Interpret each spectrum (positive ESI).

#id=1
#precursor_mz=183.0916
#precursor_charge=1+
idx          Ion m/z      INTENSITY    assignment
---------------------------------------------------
1            183.0920     100          C12H11N2+ (precursor)
2            168.0697     4            C11H8N2+•
3            142.0661     7            C10H8N+ loss of C2H3N
4            115.0544     19           C9H7+ loss of C3H4N2
//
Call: Composition C12H11N2+; not identified further. (p = 1.00). RT = 257 s

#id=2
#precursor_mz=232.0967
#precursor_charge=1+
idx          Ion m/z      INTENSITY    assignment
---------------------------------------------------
1            232.0968     100          C13H14NO3+ (precursor)
2            215.0929     7
3            214.0860     57           C13H12NO2+ loss of H2O
4            199.0625     9            C12H9NO2+•
5            198.0545     6            C12H8NO2+ loss of CH6O
6            196.0752     22           C13H10NO+ loss of 2 H2O
7            186.0910     33           C12H12NO+ loss of CH2O2
8            184.0766     6            C12H10NO+ loss of CH4O2
9            172.0749     9            C11H10NO+ loss of C2H4O2
10           170.0605     8            C11H8NO+ loss of C2H6O2
11           168.0810     15           C12H10N+ loss of CH2O2 + H2O
12           167.0723     8            C12H9N+•
13           158.0960     10           C11H12N+ loss of C2H2O3
14           146.0601     5            C9H8NO+ loss of C4H6O2
15           144.0805     8            C10H10N+ loss of C3H4O3
16           144.0441     7            C9H6NO+ loss of C4H8O2
17           143.0741     11           C10H9N+•
18           132.0448     5            C8H6NO+
19           118.0658     5            C8H8N+
20           97.0285      5            C5H5O2+
21           91.0544      10           C7H7+
22           69.0344      6            C4H5O+
//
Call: Ion C13H14NO3+, likely [M+H]+ of C13H13NO3; structure open. (p = 0.85). RT = 261 s

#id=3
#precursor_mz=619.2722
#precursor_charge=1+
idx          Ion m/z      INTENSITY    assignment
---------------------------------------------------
1            540.0043     3
2            477.9897     2
3            475.9933     1
4            455.9874     1
5            413.9768     1
6            393.9719     2
7            331.9548     1
8            323.1371     1
9            322.1345     15
10           321.1310     100          C15H22NaO6+
//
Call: Composition C30H44NaO12+; not identified further. (p = 0.91). RT = 293 s

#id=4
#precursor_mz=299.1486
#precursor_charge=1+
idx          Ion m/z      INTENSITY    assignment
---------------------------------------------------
1            213.0745     5
2            195.0628     4
3            165.0759     21           C6H13O5+
4            147.0654     22           C6H11O4+
5            136.0839     9
6            135.0806     100          C9H11O+
7            130.0581     4
8            129.0548     46           C6H9O3+
9            119.0859     5            C9H11+
10           111.0444     24           C6H7O2+
11           108.0893     9
12           107.0858     84           C8H11+
13           105.0703     6            C8H9+
14           103.0390     7            C4H7O3+
15           99.0443      6            C5H7O2+
16           91.0544      11           C7H7+
17           87.0453      4            C4H7O2+
18           85.0290      14           C4H5O2+
19           83.0498      18           C5H7O+
20           81.0337      3
21           73.0293      3
22           69.0341      29           C4H5O+
//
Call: Ion C15H23O6+, likely [M+H]+ of C15H22O6; structure open. (p = 0.97). RT = 298 s.
Structure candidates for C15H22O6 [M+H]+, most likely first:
  14% Cc1ccc(C2OCC(O)C(C(O)C(O)CO)O2)cc1C
  11% Cc1ccc(C2OC(CO)C(O)C(C(O)CO)O2)cc1C
  5% Cc1ccc(C2OCC(O)C(C(O)C(O)CO)O2)c(C)c1
  70% none of these

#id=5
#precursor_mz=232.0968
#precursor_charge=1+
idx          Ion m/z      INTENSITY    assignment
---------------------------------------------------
1            232.0971     100          C13H14NO3+ (precursor)
2            215.0898     10
3            214.0860     67           C13H12NO2+ loss of H2O
4            199.0624     5
5            197.0801     4
6            196.0759     28           C13H10NO+ loss of 2 H2O
7            187.0946     5
8            186.0916     45           C12H12NO+ loss of CH2O2
9            184.0760     6            C12H10NO+ loss of CH4O2
10           172.0758     12           C11H10NO+ loss of C2H4O2
11           171.0682     4
12           168.0805     16           C12H10N+ loss of CH2O2 + H2O
13           167.0724     7            C12H9N+•
14           158.0961     16           C11H12N+ loss of C2H2O3
15           158.0601     6            C10H8NO+ loss of C3H6O2
16           146.0607     5            C9H8NO+ loss of C4H6O2
17           144.0817     14           C10H10N+ loss of C3H4O3
18           143.0733     10           C10H9N+•
19           130.0652     4            C9H8N+
20           118.0660     7            C8H8N+
21           97.0289      13           C5H5O2+
22           69.0346      8            C4H5O+
//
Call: Ion C13H14NO3+, likely [M+H]+ of C13H13NO3; structure open. (p = 0.86). RT = 303 s

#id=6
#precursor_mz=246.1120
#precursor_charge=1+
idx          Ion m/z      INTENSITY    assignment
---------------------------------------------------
1            246.1126     7            C14H16NO3+ (precursor)
2            244.0974     21
3            228.1018     14           C14H14NO2+ loss of H2O
4            216.1017     5            C13H14NO2+ loss of CH2O
5            175.0957     16
6            174.0913     100          C11H12NO+ loss of C3H4O2
7            173.0837     37           C11H11NO+•
8            172.0763     31           C11H10NO+ loss of C3H6O2
9            156.0807     6            C11H10N+ loss of C3H6O3
10           144.0795     5
11           132.0800     7            C9H10N+
12           131.0847     8            C10H11+
13           129.0698     16           C10H9+
14           120.0809     11           C8H10N+
//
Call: Composition C14H16NO3+; not identified further. (p = 1.00). RT = 312 s

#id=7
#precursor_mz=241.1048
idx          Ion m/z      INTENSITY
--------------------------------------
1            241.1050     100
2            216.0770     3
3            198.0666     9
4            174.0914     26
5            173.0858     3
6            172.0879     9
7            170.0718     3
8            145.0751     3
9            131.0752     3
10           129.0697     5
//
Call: Not annotated. RT = 321 s

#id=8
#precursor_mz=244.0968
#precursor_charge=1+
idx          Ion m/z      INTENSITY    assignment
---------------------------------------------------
1            244.0968     27           C14H14NO3+ (precursor)
2            216.1015     7            C13H14NO2+ loss of CO
3            198.0921     2
4            175.0947     13
5            174.0912     100          C11H12NO+ loss of C3H2O2
6            173.0828     10
7            172.0762     8            C11H10NO+ loss of C3H4O2
8            159.0684     5
9            157.0647     2
10           156.0810     3
11           146.0962     3
12           144.0816     1
13           132.0812     6            C9H10N+
14           131.0854     10           C10H11+
15           131.0491     2
16           130.0694     3
17           129.0699     14           C10H9+
18           128.0620     2
19           115.0541     2
20           103.0544     2
21           96.0447      1
22           91.0545      1
//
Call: Composition C14H14NO3+; not identified further. (p = 0.99). RT = 342 s

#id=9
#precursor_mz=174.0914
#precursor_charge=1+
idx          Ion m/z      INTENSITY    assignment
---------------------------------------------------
1            174.0915     100          C11H12NO+ (precursor)
2            172.0755     5
3            159.0685     22           C10H9NO+•
4            157.0647     4            C11H9O+ loss of NH3
5            156.0809     7            C11H10N+ loss of H2O
6            155.0602     4
7            132.0822     11           C9H10N+ loss of C2H2O
8            131.0735     17           C9H9N+•
9            131.0488     7            C9H7O+ loss of C2H5N
10           130.0668     19
11           129.0702     36           C10H9+ loss of CH3NO
12           128.0622     23           C10H8+•
13           117.0578     5            C8H7N+•
14           115.0547     10           C9H7+ loss of C2H5NO
15           105.0702     4            C8H9+ loss of C3H3NO
16           103.0547     18           C8H7+ loss of C3H5NO
17           91.0548      16           C7H7+ loss of C4H5NO
//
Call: Composition C11H12NO+; not identified further. (p = 1.00). RT = 359 s

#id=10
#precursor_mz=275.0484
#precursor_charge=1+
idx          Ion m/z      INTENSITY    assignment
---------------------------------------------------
1            275.0487     14           C13H11N2O3S+ (precursor)
2            159.0813     5            C11H11O+
3            145.0476     8
4            144.0446     100          C9H6NO+
5            132.0109     15           C4H6NO2S+
6            116.0503     6            C8H6N+
7            86.0063      9            C3H4NS+
//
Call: Ion C13H11N2O3S+, likely [M+H]+ of C13H10N2O3S; structure open. (p = 0.98). RT = 417 s.
Structure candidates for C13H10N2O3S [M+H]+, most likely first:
  49% Indolokine A4, O=C(C1=NC(C(=O)O)CS1)c1c[nH]c2ccccc12
  51% none of these

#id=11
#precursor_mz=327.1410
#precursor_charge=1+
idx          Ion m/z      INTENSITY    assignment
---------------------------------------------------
1            327.1414     100          C14H24NaO7+ (precursor)
2            224.0977     1
3            223.0939     11           C10H16NaO4+
4            213.0737     6            C8H14NaO5+
//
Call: Ion C14H24NaO7+, likely [M+Na]+ of C14H24O7; structure open. (p = 0.98). RT = 422 s.
Structure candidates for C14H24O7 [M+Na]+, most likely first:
  21% CCOC(=O)CC(C)OC(=O)CC(C)OC(=O)CC(C)O
  79% none of these

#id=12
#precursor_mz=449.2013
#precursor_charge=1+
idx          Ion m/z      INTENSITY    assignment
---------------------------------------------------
1            364.1661     1
2            363.1643     8            C16H27O9+ loss of C4H6O2
3            346.1608     2
4            345.1538     9            C16H25O8+
5            327.1445     1
6            278.1300     3
7            277.1287     22           C12H21O7+
8            260.1226     5
9            259.1175     40           C12H19O6+
10           242.1113     2
11           241.1068     16           C12H17O5+
12           191.0914     14           C8H15O5+
13           174.0847     3
14           173.0808     46           C8H13O4+
15           156.0742     8
16           155.0704     100          C8H11O3+
17           131.0705     2
18           105.0551     13           C4H9O3+
19           88.0480      3
20           87.0445      69           C4H7O2+
21           70.0375      5
22           69.0340      91           C4H5O+
//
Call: Ion C20H33O11+, likely [M+H]+ of C20H32O11; structure open. Likely class: Carboxylic acids and derivatives. (p = 0.95). RT = 449 s.
Structure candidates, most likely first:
  51% CC(O)CC(=O)OC(C)CC(=O)OC(C)CC(=O)OC(C)CC(=O)OC(C)CC(=O)O as [M+H]+
  6% CC(O)CC(=O)OC(C)CC(=O)OCC(OC(=O)CC(C)OC(=O)CC(C)O)C(O)CO as [M+H-H2O]+
  5% CC(O)CC(=O)OC(C)CC(=O)OCC(O)C(O)COC(=O)CC(C)OC(=O)CC(C)O as [M+H-H2O]+
  5% CC(O)CC(=O)OC(C)CC(=O)OC(CO)C(CO)OC(=O)CC(C)OC(=O)CC(C)O as [M+H-H2O]+
  4% CC(O)CC(=O)OCC(OC(=O)CC(C)O)C(COC(=O)CC(C)O)OC(=O)CC(C)O as [M+H-H2O]+
  29% none of these

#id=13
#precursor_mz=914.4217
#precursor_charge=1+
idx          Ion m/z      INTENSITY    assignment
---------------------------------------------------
1            472.1865     10
2            471.1836     100
3            467.2321     8
4            466.2279     38           C20H36NO11+
5            450.2039     4
6            449.2019     18           C20H33O11+
7            385.1472     3
8            367.1343     3
9            363.1633     5
10           345.1543     5            C16H25O8+
11           299.1105     4
12           281.0996     7
13           277.1286     8            C12H21O7+
14           259.1180     20           C12H19O6+
15           241.1069     10           C12H17O5+
16           191.0921     9            C8H15O5+
17           173.0812     24           C8H13O4+
18           156.0735     3
19           155.0702     46           C8H11O3+
20           105.0547     2
21           87.0439      4
22           69.0343      8            C4H5O+
//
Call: Ion C40H68NO22+, likely [2M+NH4]+ of C20H32O11; structure open. Likely class: Carboxylic acids and derivatives. Another ion of the same compound would help confirm this. (p = 0.90). RT = 449 s

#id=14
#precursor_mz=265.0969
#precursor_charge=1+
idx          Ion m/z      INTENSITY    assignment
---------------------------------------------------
1            265.0970     75           C16H13N2O2+ (precursor)
2            247.0869     11           C16H11N2O+ loss of H2O
3            149.0419     6
4            148.0396     74           C8H6NO2+
5            121.0478     9
6            120.0444     100          C7H6NO+
7            118.0653     18           C8H8N+
8            93.0334      6            C6H5O+
//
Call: Ion C16H13N2O2+, likely [M+H]+ of C16H12N2O2; structure open. (p = 0.99). RT = 460 s.
Structure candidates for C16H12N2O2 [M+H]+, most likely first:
  45% O=C1Nc2ccccc2C(=O)N2c3ccccc3CC12
  4% 2-hydroxy-2-(1H-indol-3-yl)-1H-indol-3-one, O=C1c2ccccc2NC1(O)c1c[nH]c2ccccc12
  51% none of these

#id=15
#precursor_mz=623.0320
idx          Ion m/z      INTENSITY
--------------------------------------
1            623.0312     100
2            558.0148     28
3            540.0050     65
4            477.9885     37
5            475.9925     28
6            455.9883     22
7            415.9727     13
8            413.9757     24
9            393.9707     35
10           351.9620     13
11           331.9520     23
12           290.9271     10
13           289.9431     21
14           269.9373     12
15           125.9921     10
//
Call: No confident match or formula. RT = 474 s

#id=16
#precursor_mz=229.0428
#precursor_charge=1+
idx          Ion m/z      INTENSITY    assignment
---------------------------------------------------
1            229.0427     14           C12H9N2OS+ (precursor)
2            212.1063     6
3            184.0756     3
4            145.0471     9
5            144.0444     100          C9H6NO+ loss of C3H3NS
6            116.0497     10           C8H6N+
7            111.9851     3
8            86.0062      25           C3H4NS+
//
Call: Ion C12H9N2OS+, likely [M+H]+ of C12H8N2OS; structure open. (p = 1.00). RT = 477 s.
Structure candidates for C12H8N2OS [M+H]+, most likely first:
  30% Indothiazinone, O=C(c1nccs1)c1c[nH]c2ccccc12
  6% O=C(c1cncs1)c1c[nH]c2ccccc12 (in silico)
  64% none of these

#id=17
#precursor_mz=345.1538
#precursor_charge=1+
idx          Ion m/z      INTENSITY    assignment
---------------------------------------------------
1            345.1537     5            C16H25O8+ (precursor)
2            259.1175     11           C12H19O6+ loss of C4H6O2
3            241.1077     11           C12H17O5+
4            174.0849     3
5            173.0811     16           C8H13O4+
6            172.0753     2
7            156.0740     11
8            155.0704     100          C8H11O3+
9            87.0446      15           C4H7O2+
10           70.0367      3
11           69.0340      73           C4H5O+
//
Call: Composition C16H25O8+; not identified further. (p = 0.97). RT = 482 s

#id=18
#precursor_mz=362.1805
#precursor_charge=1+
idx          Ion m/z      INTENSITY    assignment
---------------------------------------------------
1            362.1803     10           C16H28NO8+ (precursor)
2            346.1569     12
3            345.1544     60           C16H25O8+ loss of NH3
4            327.1421     4
5            260.1225     5
6            259.1172     29           C12H19O6+
7            241.1069     26           C12H17O5+
8            173.0808     14           C8H13O4+
9            172.0770     5            C11H10NO+
10           160.0757     4
11           156.0743     8
12           155.0702     100          C8H11O3+
13           130.0648     7
14           118.0650     3
15           87.0444      15           C4H7O2+
16           70.0376      4
17           69.0339      60           C4H5O+
//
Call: Composition C16H28NO8+; not identified further. (p = 0.99). RT = 482 s

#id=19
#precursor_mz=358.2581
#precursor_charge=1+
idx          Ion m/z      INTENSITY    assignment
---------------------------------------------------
1            358.2588     11           C19H36NO5+ (precursor)
2            341.2516     21
3            340.2480     100          C19H34NO4+ loss of H2O
4            287.2222     7            C16H31O4+ loss of C3H5NO
5            269.2114     5            C16H29O3+ loss of C3H7NO2
6            205.1959     6            C15H25+
7            149.1330     6            C11H17+
8            139.1116     4            C9H15O+
9            135.1169     7            C10H15+
10           125.0958     4
11           123.1167     3
12           121.1015     7            C9H13+
13           109.1015     8            C8H13+
14           107.0859     6            C8H11+
15           97.1013      6            C7H13+
16           97.0646      4            C6H9O+
17           95.0859      11           C7H11+
18           90.0553      26           C3H8NO2+
19           83.0856      8            C6H11+
20           81.0704      9            C6H9+
21           72.0447      7            C3H6NO+
22           69.0705      4
//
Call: Ion C19H36NO5+, likely [M+H]+ of C19H35NO5; structure open. (p = 0.98). RT = 584 s.
Structure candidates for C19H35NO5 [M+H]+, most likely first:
  17% O=C(O)CCCCCCCCCCCCCCC(=O)NCCC(=O)O (in silico)
  83% none of these

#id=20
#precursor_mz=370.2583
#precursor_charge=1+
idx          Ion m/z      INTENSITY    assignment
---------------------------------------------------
1            370.2579     15           C20H36NO5+ (precursor)
2            353.2510     19
3            352.2479     100          C20H34NO4+ loss of H2O
4            335.2424     9
5            334.2377     42           C20H32NO3+ loss of 2 H2O
6            264.2039     5
7            263.2001     34           C17H27O2+
8            147.1170     11           C11H15+
9            135.1169     12           C10H15+
10           133.1014     6            C10H13+
11           121.1016     26           C9H13+
12           119.0859     7            C9H11+
13           111.0809     8            C7H11O+
14           107.0858     13           C8H11+
15           105.0710     6            C8H9+
16           95.0862      10           C7H11+
17           93.0703      10           C7H9+
18           91.0553      10           C7H7+
19           90.0554      49           C3H8NO2+
20           81.0704      11           C6H9+
21           79.0547      10           C6H7+
22           72.0447      6            C3H6NO+
//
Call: Composition C20H36NO5+; not identified further. (p = 0.99). RT = 588 s

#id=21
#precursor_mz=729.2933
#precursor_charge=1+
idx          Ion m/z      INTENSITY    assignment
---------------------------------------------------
1            729.2919     100          C32H50NaO17+ (precursor)
2            643.2563     3            C28H44NaO15+ loss of C4H6O2
3            625.2465     4
4            558.2237     1
5            557.2192     5            C24H38NaO13+
6            540.2164     3
7            539.2109     13
8            472.1898     2
9            471.1848     12
10           454.1774     6
11           453.1723     27           C20H30NaO10+
12           386.1505     3
13           385.1465     20
14           368.1408     8
15           367.1361     49
16           300.1135     3
17           299.1097     17           C12H20NaO7+
18           282.1032     9
19           281.0995     66           C12H18NaO6+
20           213.0737     9            C8H14NaO5+
21           196.0654     2
22           195.0625     21           C8H12NaO4+
//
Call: Ion C32H50NaO17+, likely [M+Na]+ of C32H50O17; structure open. (p = 1.00). RT = 591 s.
Structure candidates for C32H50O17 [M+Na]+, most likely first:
  23% CC(O)CC(=O)OC(C)CC(=O)OC(C)CC(=O)OC(C)CC(=O)OC(C)CC(=O)OC(C)CC(=O)OC(C)CC(=O)OC(C)CC(=O)O (in silico)
  77% none of these

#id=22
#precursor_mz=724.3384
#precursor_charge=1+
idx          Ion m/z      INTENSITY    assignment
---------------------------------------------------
1            724.3364     32           C32H54NO17+ (precursor)
2            708.3126     5
3            707.3121     16           C32H51O17+ loss of NH3
4            621.2741     9            C28H45O15+
5            517.2259     7            C24H37O12+
6            453.1725     11
7            449.2006     5            C20H33O11+
8            431.1910     11           C20H31O10+
9            385.1478     6
10           367.1376     15           C18H23O8+
11           363.1649     7            C16H27O9+
12           345.1536     18           C16H25O8+
13           299.1102     7
14           281.0995     23
15           259.1176     11           C12H19O6+
16           241.1063     10           C12H17O5+
17           195.0633     7
18           173.0809     14           C8H13O4+
19           156.0737     8
20           155.0702     100          C8H11O3+
21           87.0442      17           C4H7O2+
22           69.0338      52           C4H5O+
//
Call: Ion C32H54NO17+, likely [M+NH4]+ of C32H50O17; structure open. (p = 0.98). RT = 592 s.
Structure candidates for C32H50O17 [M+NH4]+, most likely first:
  22% CC(O)CC(=O)OC(C)CC(=O)OC(C)CC(=O)OC(C)CC(=O)OC(C)CC(=O)OC(C)CC(=O)OC(C)CC(=O)OC(C)CC(=O)O (in silico)
  78% none of these

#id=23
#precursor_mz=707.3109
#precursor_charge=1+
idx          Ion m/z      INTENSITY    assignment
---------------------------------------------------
1            621.2756     5            C28H45O15+ loss of C4H6O2
2            603.2663     3
3            535.2394     4
4            517.2264     7            C24H37O12+
5            449.2014     4
6            432.1938     4
7            431.1895     14           C20H31O10+
8            363.1641     7            C16H27O9+
9            346.1573     5
10           345.1539     29           C16H25O8+
11           327.1436     9            C16H23O7+
12           277.1279     6            C12H21O7+
13           259.1175     21           C12H19O6+
14           241.1066     22           C12H17O5+
15           191.0922     3
16           173.0808     21           C8H13O4+
17           156.0738     9
18           155.0702     100          C8H11O3+
19           105.0548     4            C4H9O3+
20           87.0447      18           C4H7O2+
21           70.0377      5
22           69.0340      82           C4H5O+
//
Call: Ion C32H51O17+, likely [M+H]+ of C32H50O17; structure open. (p = 1.00). RT = 593 s.
Structure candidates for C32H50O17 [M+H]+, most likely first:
  22% CC(O)CC(=O)OC(C)CC(=O)OC(C)CC(=O)OC(C)CC(=O)OC(C)CC(=O)OC(C)CC(=O)OC(C)CC(=O)OC(C)CC(=O)O (in silico)
  78% none of these

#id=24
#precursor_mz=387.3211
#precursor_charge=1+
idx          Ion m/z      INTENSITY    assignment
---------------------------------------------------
1            387.3221     51           C21H43N2O4+ (precursor)
2            370.3124     6
3            369.3111     25           C21H41N2O3+ loss of H2O
4            351.3018     9            C21H39N2O2+ loss of 2 H2O
5            267.1223     4
6            141.0650     4
7            133.0974     5            C5H13N2O2+
8            120.0540     4
9            119.0490     22
10           116.0704     39           C5H10NO2+
11           115.0867     100          C5H11N2O+
12           97.1024      4            C7H13+
13           70.0656      52           C4H8N+
//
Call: [M+H]+ of C21H42N2O4. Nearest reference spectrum 3-hydroxyhexadecanoyl ornithine, C(CC)CCCCCCCCCCC(O)CC(=O)NC(CCCN)C(=O)O; the fit is partial, so an isomer is as likely. Alternative with the same formula: (3-hydroxypentadecanoyl)lysine. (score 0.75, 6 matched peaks). RT = 616 s

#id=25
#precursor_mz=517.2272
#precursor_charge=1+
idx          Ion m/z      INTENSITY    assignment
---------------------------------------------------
1            517.2286     4            C24H37O12+ (precursor)
2            432.1945     1
3            431.1911     3
4            413.1790     1
5            346.1557     1
6            345.1556     10           C16H25O8+
7            327.1435     7            C16H23O7+
8            260.1211     2
9            259.1177     14           C12H19O6+
10           242.1095     4
11           241.1070     31           C12H17O5+
12           173.0808     11           C8H13O4+
13           156.0744     8
14           155.0703     100          C8H11O3+
15           87.0445      8            C4H7O2+
16           70.0369      3
17           69.0339      53           C4H5O+
//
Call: Composition C24H37O12+; not identified further. (p = 0.94). RT = 619 s

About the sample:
Organism: Burkholderia cenocepacia
Acquired on: impact II
Strain: J2315
Method: positive mode, impact II
Medium: M9 minimal medium
Extract: ethyl acetate
Dataset: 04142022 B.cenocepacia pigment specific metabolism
